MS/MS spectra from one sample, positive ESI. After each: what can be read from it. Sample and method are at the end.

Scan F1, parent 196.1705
81.070 7 C6H9+
84.045 9 C4H6NO+
95.086 10 C7H11+
196.170 999 precursor
The ion is C12H22NO+. Estimated probability 1.00. tR 5.2 min. Energy setting: 30.

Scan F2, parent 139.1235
83.061 26 C4H7N2+
97.077 16 C5H9N2+
110.084 36
111.092 25 C6H11N2+
139.124 999 precursor
The ion is C8H15N2+. Estimated probability 0.99. tR 5.2 min. Energy setting: 30.

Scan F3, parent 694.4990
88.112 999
Unassigned. tR 5.2 min. Energy setting: 30.

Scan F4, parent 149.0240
93.034 26 C6H5O+
111.044 23
121.029 273 C7H5O2+
121.040 53
149.024 999 precursor
The ion is C8H5O3+. Possibly formed in the source. Estimated probability 1.00. tR 5.2 min. Energy setting: 30.

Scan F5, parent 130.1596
74.097 43 C4H12N+
86.097 26
88.112 773 C5H14N+
130.160 999 precursor
The ion is C8H20N+. Estimated probability 1.00. tR 5.3 min. Energy setting: 30.

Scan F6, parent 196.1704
84.045 10 C4H6NO+
95.086 11 C7H11+
196.170 999 precursor
The ion is C12H22NO+. Estimated probability 0.99. tR 5.3 min. Energy setting: 30.

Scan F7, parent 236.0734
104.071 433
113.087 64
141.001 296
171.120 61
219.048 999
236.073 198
Not annotated. tR 5.3 min. Energy setting: 30.

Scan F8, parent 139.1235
83.060 18 C4H7N2+
96.069 17
98.097 47 C6H12N+
110.084 83
111.092 22 C6H11N2+
139.123 999 precursor
The ion is C8H15N2+. Estimated probability 0.99. tR 5.3 min. Energy setting: 30.

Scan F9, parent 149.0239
93.033 33 C6H5O+
98.013 9
101.085 10
105.034 14 C7H5O+
111.045 20
121.029 237 C7H5O2+
121.040 54
126.144 9
149.024 999 precursor
The ion is C8H5O3+. Possibly formed in the source. Estimated probability 1.00. tR 5.3 min. Energy setting: 30.

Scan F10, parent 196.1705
81.070 7 C6H9+
84.045 8 C4H6NO+
95.086 7 C7H11+
196.170 999 precursor
The ion is C12H22NO+. Estimated probability 1.00. tR 5.3 min. Energy setting: 30.

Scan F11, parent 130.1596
74.097 41 C4H12N+
86.097 22
88.112 780 C5H14N+
130.160 999 precursor
The ion is C8H20N+. Estimated probability 1.00. tR 5.3 min. Energy setting: 30.

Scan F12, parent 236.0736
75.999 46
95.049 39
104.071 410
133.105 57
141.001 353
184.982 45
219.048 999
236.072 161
No confident match or formula. tR 5.3 min. Energy setting: 30.

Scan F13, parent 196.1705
81.070 6 C6H9+
84.045 8 C4H6NO+
95.086 9 C7H11+
196.170 999 precursor
The ion is C12H22NO+. Estimated probability 1.00. tR 5.3 min. Energy setting: 30.

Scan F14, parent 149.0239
78.975 10
89.976 10
93.034 18 C6H5O+
105.034 17 C7H5O+
111.045 14
121.029 252 C7H5O2+
149.024 999 precursor
The ion is C8H5O3+. Possibly formed in the source. Estimated probability 1.00. tR 5.3 min. Energy setting: 30.

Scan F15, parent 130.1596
74.097 35 C4H12N+
86.097 21
88.112 763 C5H14N+
130.160 999 precursor
The ion is C8H20N+. Likely class: Organonitrogen compounds. Estimated probability 1.00. tR 5.3 min. Energy setting: 30.

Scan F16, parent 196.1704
81.070 7 C6H9+
84.045 8 C4H6NO+
95.086 8 C7H11+
196.170 999 precursor
The ion is C12H22NO+. Estimated probability 1.00. tR 5.4 min. Energy setting: 30.

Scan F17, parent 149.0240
90.881 12
111.044 12
121.029 250 C7H5O2+
127.987 11
146.114 10
149.024 999 precursor
The ion is C8H5O3+. Possibly formed in the source. Estimated probability 0.99. tR 5.4 min. Energy setting: 30.

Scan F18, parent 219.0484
77.039 59 C6H5+ phenyl
82.945 497
89.060 26
90.977 167
95.050 688 C6H7O+
105.045 203
141.001 962 C6H5O2S+ (*S(=O)(=O)c1ccccc1)
219.048 999 precursor
[M+H]+ of C12H10O2S: Diphenylsulfone, O=S(=O)(c1ccccc1)c1ccccc1. Likely class: Benzene and substituted derivatives. Estimated probability 0.91. tR 5.4 min. Energy setting: 30.
Candidates for C12H10O2S [M+H]+, with the chance of each: Diphenylsulfone, O=S(=O)(c1ccccc1)c1ccccc1 (91%) | not listed (9%)

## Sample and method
Organism: Homo sapiens
MS platform: Thermo Q Exactive Plus Orbitrap
Method: CSH, positive mode
Material: jejunum lumen supernatant
Time: time point 9
Sample metadata: factor: Time point 9
Dataset: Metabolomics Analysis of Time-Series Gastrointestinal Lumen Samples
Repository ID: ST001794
